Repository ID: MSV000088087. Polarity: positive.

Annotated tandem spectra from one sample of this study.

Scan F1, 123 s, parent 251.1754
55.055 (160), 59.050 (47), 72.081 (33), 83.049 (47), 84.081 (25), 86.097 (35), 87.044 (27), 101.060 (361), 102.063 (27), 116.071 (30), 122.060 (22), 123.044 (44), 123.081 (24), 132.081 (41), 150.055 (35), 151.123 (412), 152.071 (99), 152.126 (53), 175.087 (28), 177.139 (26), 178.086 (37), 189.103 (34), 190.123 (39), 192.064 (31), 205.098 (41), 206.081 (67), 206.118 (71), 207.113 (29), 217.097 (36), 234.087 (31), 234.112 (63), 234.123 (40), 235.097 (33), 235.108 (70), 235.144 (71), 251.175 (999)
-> The ion is C14H23N2O2+.
Peaks:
  m/z 251.175 C14H23N2O2+ precursor
  m/z 235.144 C13H19N2O2+ loss of CH4
  m/z 207.113 C11H15N2O2+ loss of C3H8
  m/z 206.118 C12H16NO2+ loss of C2H7N
  m/z 190.123 C12H16NO+ loss of C2H7NO
  m/z 189.103 C11H13N2O+ loss of C3H10O
  m/z 178.086 C10H12NO2+ loss of C4H11N
  m/z 177.139 C11H17N2+ loss of C3H6O2
  m/z 152.071 C8H10NO2+ loss of C6H13N
  m/z 151.123 C9H15N2+ loss of C5H8O2
  m/z 150.055 C8H8NO2+ loss of C6H15N
  m/z 132.081 C9H10N+ loss of C5H13NO2
  m/z 123.081 C8H11O+ loss of C6H12N2O
  m/z 123.044 C7H7O2+ loss of C7H16N2
  m/z 122.060 C7H8NO+ loss of C7H15NO
  m/z 116.071 C5H10NO2+ loss of C9H13N
  m/z 101.060 C5H9O2+ loss of C9H14N2
  m/z 87.044 C4H7O2+ loss of C10H16N2
  m/z 86.097 C5H12N+ loss of C9H11NO2
  m/z 84.081 C5H10N+ loss of C9H13NO2
  m/z 83.049 C5H7O+ loss of C9H16N2O
  m/z 72.081 C4H10N+ loss of C10H13NO2
  m/z 59.050 C3H7O+ loss of C11H16N2O
  m/z 55.055 C4H7+ loss of C10H16N2O2

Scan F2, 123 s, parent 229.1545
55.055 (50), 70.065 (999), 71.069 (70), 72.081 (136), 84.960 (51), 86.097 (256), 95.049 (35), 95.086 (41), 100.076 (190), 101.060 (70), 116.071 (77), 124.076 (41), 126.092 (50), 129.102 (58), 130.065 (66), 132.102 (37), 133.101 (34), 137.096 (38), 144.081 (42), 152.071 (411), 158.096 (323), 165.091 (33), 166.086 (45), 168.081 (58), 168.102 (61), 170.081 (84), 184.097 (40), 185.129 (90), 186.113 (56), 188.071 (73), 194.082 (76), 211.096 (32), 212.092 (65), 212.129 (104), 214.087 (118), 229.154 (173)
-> C11H21N2O3+; most likely C11H20N2O3 as [M+H]+. No structure assigned.
Peaks:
  m/z 229.154 C11H21N2O3+ precursor
  m/z 212.129 C11H18NO3+ loss of NH3
  m/z 186.113 C9H16NO3+ loss of C2H5N
  m/z 185.129 C9H17N2O2+ loss of C2H4O
  m/z 184.097 C9H14NO3+ loss of C2H7N
  m/z 170.081 C8H12NO3+ loss of C3H9N
  m/z 168.102 C9H14NO2+ loss of C2H7NO
  m/z 166.086 C9H12NO2+ loss of C2H9NO
  m/z 158.096 C11H12N+ loss of H9NO3
  m/z 152.071 C8H10NO2+ loss of C3H11NO
  m/z 144.081 C10H10N+ loss of CH11NO3
  m/z 130.065 C9H8N+ loss of C2H13NO3
  m/z 129.102 C6H13N2O+ loss of C5H8O2
  m/z 126.092 C7H12NO+ loss of C4H9NO2
  m/z 124.076 C7H10NO+ loss of C4H11NO2
  m/z 116.071 C5H10NO2+ loss of C6H11NO
  m/z 101.060 C5H9O2+ loss of C6H12N2O
  m/z 100.076 C5H10NO+ loss of C6H11NO2
  m/z 95.086 C7H11+ loss of C4H10N2O3
  m/z 86.097 C5H12N+ loss of C6H9NO3
  m/z 72.081 C4H10N+ loss of C7H11NO3
  m/z 70.065 C4H8N+ loss of C7H13NO3
  m/z 55.055 C4H7+ loss of C7H14N2O3

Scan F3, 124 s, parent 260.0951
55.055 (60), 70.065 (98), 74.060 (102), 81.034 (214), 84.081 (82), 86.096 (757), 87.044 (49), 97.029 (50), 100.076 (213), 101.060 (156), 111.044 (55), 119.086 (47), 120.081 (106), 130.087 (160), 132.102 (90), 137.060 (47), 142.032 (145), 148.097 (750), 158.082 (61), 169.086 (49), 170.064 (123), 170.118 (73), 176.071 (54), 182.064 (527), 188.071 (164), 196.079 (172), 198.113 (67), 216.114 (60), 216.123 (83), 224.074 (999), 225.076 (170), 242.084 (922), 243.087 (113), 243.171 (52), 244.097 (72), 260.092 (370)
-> The ion is C11H18NO4S+.
Peaks:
  m/z 242.084 C11H16NO3S+ loss of H2O
  m/z 224.074 C11H14NO2S+ loss of 2 H2O
  m/z 216.123 C10H18NO4+ loss of CS
  m/z 198.113 C10H16NO3+ loss of CH2OS
  m/z 196.079 C10H14NOS+ loss of CH2O2 + H2O
  m/z 188.071 C11H10NO2+ loss of H8O2S
  m/z 182.064 C9H12NOS+ loss of C2H6O3
  m/z 176.071 C10H10NO2+ loss of CH8O2S
  m/z 170.118 C9H16NO2+ loss of C2H2O2S
  m/z 170.064 C8H12NOS+ loss of C3H6O3
  m/z 169.086 C9H13O3+ loss of C2H5NOS
  m/z 158.082 C7H12NO3+ loss of C4H6OS
  m/z 148.097 C6H14NO3+ loss of C5H4OS
  m/z 142.032 C6H8NOS+ loss of C5H10O3
  m/z 137.060 C8H9O2+ loss of C3H9NO2S
  m/z 132.102 C6H14NO2+ loss of C5H4O2S
  m/z 130.087 C6H12NO2+ loss of C5H6O2S
  m/z 120.081 C8H10N+ loss of C3H8O4S
  m/z 119.086 C9H11+ loss of C2H7NO4S
  m/z 111.044 C6H7O2+ loss of C5H11NO2S
  m/z 101.060 C5H9O2+ loss of C6H9NO2S
  m/z 100.076 C5H10NO+ loss of C6H8O3S
  m/z 97.029 C5H5O2+ loss of C6H13NO2S
  m/z 87.044 C4H7O2+ loss of C7H11NO2S
  m/z 86.096 C5H12N+ loss of C6H6O4S
  m/z 84.081 C5H10N+ loss of C6H8O4S
  m/z 81.034 C5H5O+ loss of C6H13NO3S
  m/z 74.060 C3H8NO+ loss of C8H10O3S
  m/z 70.065 C4H8N+ loss of C7H10O4S
  m/z 55.055 C4H7+

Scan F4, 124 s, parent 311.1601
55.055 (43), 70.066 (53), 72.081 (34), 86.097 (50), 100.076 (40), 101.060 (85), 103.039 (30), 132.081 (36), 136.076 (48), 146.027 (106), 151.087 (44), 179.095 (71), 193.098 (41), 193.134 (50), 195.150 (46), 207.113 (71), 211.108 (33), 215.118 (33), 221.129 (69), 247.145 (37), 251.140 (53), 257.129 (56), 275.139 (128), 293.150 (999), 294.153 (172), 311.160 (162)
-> Tentative composition C15H23N2O5+.
Peaks:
  m/z 311.160 C15H23N2O5+ precursor
  m/z 293.150 C15H21N2O4+ loss of H2O
  m/z 275.139 C15H19N2O3+ loss of 2 H2O
  m/z 257.129 C15H17N2O2+ loss of 3 H2O
  m/z 251.140 C13H19N2O3+ loss of C2H4O2
  m/z 221.129 C12H17N2O2+ loss of C3H6O3
  m/z 207.113 C11H15N2O2+ loss of C4H8O3
  m/z 195.150 C11H19N2O+ loss of C4H4O4
  m/z 193.134 C11H17N2O+ loss of C4H6O4
  m/z 193.098 C10H13N2O2+ loss of C5H10O3
  m/z 151.087 C8H11N2O+ loss of C7H12O4
  m/z 136.076 C8H10NO+ loss of C7H13NO4
  m/z 101.060 C5H9O2+
  m/z 100.076 C5H10NO+
  m/z 86.097 C5H12N+
  m/z 70.066 C4H8N+
  m/z 55.055 C4H7+

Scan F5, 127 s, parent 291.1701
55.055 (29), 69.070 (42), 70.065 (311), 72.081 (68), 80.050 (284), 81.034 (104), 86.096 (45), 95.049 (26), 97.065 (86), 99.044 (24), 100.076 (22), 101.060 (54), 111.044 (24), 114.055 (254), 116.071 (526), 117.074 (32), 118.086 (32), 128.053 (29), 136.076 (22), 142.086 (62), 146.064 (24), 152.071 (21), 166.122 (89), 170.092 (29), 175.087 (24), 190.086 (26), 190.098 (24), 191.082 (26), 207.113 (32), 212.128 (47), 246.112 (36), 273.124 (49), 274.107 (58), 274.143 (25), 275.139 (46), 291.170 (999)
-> C16H23N2O3+; most likely C16H23N2O3 as [M]+. No structure assigned.
Chance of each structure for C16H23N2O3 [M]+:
  O=C(O)C1CCCN1C(=O)CCCCC[n+]1ccccc1 (in silico), p=22%
  something else, p=78%
Peaks:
  m/z 291.170 C16H23N2O3+ precursor
  m/z 275.139 C15H19N2O3+ loss of CH4
  m/z 246.112 C14H16NO3+ loss of C2H7N
  m/z 212.128 C11H18NO3+ loss of C5H5N
  m/z 207.113 C11H15N2O2+ loss of C5H8O
  m/z 191.082 C10H11N2O2+ loss of C6H12O
  m/z 190.086 C11H12NO2+ loss of C5H11NO
  m/z 175.087 C10H11N2O+ loss of C6H12O2
  m/z 166.122 C10H16NO+ loss of C6H7NO2
  m/z 152.071 C8H10NO2+ loss of C8H13NO
  m/z 142.086 C7H12NO2+ loss of C9H11NO
  m/z 136.076 C8H10NO+ loss of C8H13NO2
  m/z 118.086 C5H12NO2+ loss of C11H11NO
  m/z 116.071 C5H10NO2+ loss of C11H13NO
  m/z 114.055 C5H8NO2+ loss of C11H15NO
  m/z 111.044 C6H7O2+ loss of C10H16N2O
  m/z 101.060 C5H9O2+ loss of C11H14N2O
  m/z 100.076 C5H10NO+ loss of C11H13NO2
  m/z 99.044 C5H7O2+ loss of C11H16N2O
  m/z 97.065 C6H9O+ loss of C10H14N2O2
  m/z 95.049 C6H7O+ loss of C10H16N2O2
  m/z 86.096 C5H12N+
  m/z 81.034 C5H5O+
  m/z 80.050 C5H6N+
  m/z 72.081 C4H10N+
  m/z 70.065 C4H8N+
  m/z 69.070 C5H9+
  m/z 55.055 C4H7+

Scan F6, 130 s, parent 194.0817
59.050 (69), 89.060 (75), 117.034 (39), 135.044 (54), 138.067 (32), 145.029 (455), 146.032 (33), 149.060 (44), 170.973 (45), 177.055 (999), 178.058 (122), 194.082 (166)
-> The ion is C10H12NO3+.
Peaks:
  m/z 194.082 C10H12NO3+ precursor
  m/z 177.055 C10H9O3+ loss of NH3
  m/z 149.060 C9H9O2+ loss of CH3NO
  m/z 145.029 C9H5O2+ loss of CH7NO
  m/z 135.044 C8H7O2+ loss of C2H5NO
  m/z 89.060 C4H9O2+ loss of C6H3NO
  m/z 59.050 C3H7O+ loss of C7H5NO2

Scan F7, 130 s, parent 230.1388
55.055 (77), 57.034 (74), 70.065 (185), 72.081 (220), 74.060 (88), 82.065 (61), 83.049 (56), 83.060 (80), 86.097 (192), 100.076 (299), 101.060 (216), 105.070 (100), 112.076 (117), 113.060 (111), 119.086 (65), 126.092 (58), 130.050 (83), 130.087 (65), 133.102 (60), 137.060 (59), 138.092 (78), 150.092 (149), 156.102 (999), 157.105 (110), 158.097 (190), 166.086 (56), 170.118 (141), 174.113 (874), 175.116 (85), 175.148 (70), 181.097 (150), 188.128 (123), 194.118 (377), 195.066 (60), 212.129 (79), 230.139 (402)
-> C11H20NO4+; most likely C11H19NO4 as [M+H]+. No structure assigned.
Peaks:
  m/z 230.139 C11H20NO4+ precursor
  m/z 212.129 C11H18NO3+ loss of H2O
  m/z 194.118 C11H16NO2+ loss of 2 H2O
  m/z 188.128 C9H18NO3+ loss of C2H2O
  m/z 174.113 C8H16NO3+ loss of C3H4O
  m/z 170.118 C9H16NO2+ loss of C2H4O2
  m/z 166.086 C9H12NO2+ loss of C2H8O2
  m/z 158.097 C11H12N+ loss of H8O4
  m/z 156.102 C8H14NO2+ loss of C3H6O2
  m/z 150.092 C9H12NO+ loss of C2H8O3
  m/z 138.092 C8H12NO+ loss of C3H8O3
  m/z 137.060 C8H9O2+ loss of C3H11NO2
  m/z 133.102 C10H13+ loss of CH7NO4
  m/z 130.087 C6H12NO2+ loss of C5H8O2
  m/z 130.050 C5H8NO3+ loss of C6H12O
  m/z 126.092 C7H12NO+ loss of C4H8O3
  m/z 119.086 C9H11+ loss of C2H9NO4
  m/z 113.060 C6H9O2+ loss of C5H11NO2
  m/z 112.076 C6H10NO+ loss of C5H10O3
  m/z 105.070 C8H9+ loss of C3H11NO4
  m/z 101.060 C5H9O2+ loss of C6H11NO2
  m/z 100.076 C5H10NO+ loss of C6H10O3
  m/z 86.097 C5H12N+ loss of C6H8O4
  m/z 83.049 C5H7O+ loss of C6H13NO3
  m/z 82.065 C5H8N+ loss of C6H12O4
  m/z 74.060 C3H8NO+ loss of C8H12O3
  m/z 72.081 C4H10N+ loss of C7H10O4
  m/z 70.065 C4H8N+ loss of C7H12O4
  m/z 57.034 C3H5O+ loss of C8H15NO3
  m/z 55.055 C4H7+ loss of C7H13NO4

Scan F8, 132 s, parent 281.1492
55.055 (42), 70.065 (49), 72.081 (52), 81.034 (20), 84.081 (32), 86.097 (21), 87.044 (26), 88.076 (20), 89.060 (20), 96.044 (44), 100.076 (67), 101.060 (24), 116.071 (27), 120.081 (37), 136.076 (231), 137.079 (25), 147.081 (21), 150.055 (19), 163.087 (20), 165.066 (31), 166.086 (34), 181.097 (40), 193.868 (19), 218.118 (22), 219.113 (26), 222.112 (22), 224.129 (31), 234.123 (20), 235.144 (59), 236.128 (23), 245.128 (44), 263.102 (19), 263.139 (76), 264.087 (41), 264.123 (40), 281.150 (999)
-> The ion is C14H21N2O4+.
Peaks:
  m/z 281.150 C14H21N2O4+ precursor
  m/z 264.123 C14H18NO4+ loss of NH3
  m/z 263.139 C14H19N2O3+ loss of H2O
  m/z 245.128 C14H17N2O2+ loss of 2 H2O
  m/z 236.128 C13H18NO3+ loss of CH3NO
  m/z 235.144 C13H19N2O2+ loss of CH2O2
  m/z 224.129 C12H18NO3+ loss of C2H3NO
  m/z 222.112 C12H16NO3+ loss of C2H5NO
  m/z 219.113 C12H15N2O2+ loss of C2H6O2
  m/z 218.118 C13H16NO2+ loss of CH5NO2
  m/z 181.097 C9H13N2O2+ loss of C5H8O2
  m/z 166.086 C9H12NO2+ loss of C5H9NO2
  m/z 165.066 C8H9N2O2+ loss of C6H12O2
  m/z 163.087 C9H11N2O+ loss of C5H10O3
  m/z 150.055 C8H8NO2+ loss of C6H13NO2
  m/z 147.081 C10H11O+ loss of C4H10N2O3
  m/z 136.076 C8H10NO+ loss of C6H11NO3
  m/z 120.081 C8H10N+ loss of C6H11NO4
  m/z 116.071 C5H10NO2+ loss of C9H11NO2
  m/z 101.060 C5H9O2+ loss of C9H12N2O2
  m/z 100.076 C5H10NO+ loss of C9H11NO3
  m/z 96.044 C5H6NO+ loss of C9H15NO3
  m/z 88.076 C4H10NO+ loss of C10H11NO3
  m/z 87.044 C4H7O2+ loss of C10H14N2O2
  m/z 86.097 C5H12N+ loss of C9H9NO4
  m/z 84.081 C5H10N+ loss of C9H11NO4
  m/z 81.034 C5H5O+
  m/z 72.081 C4H10N+
  m/z 70.065 C4H8N+
  m/z 55.055 C4H7+
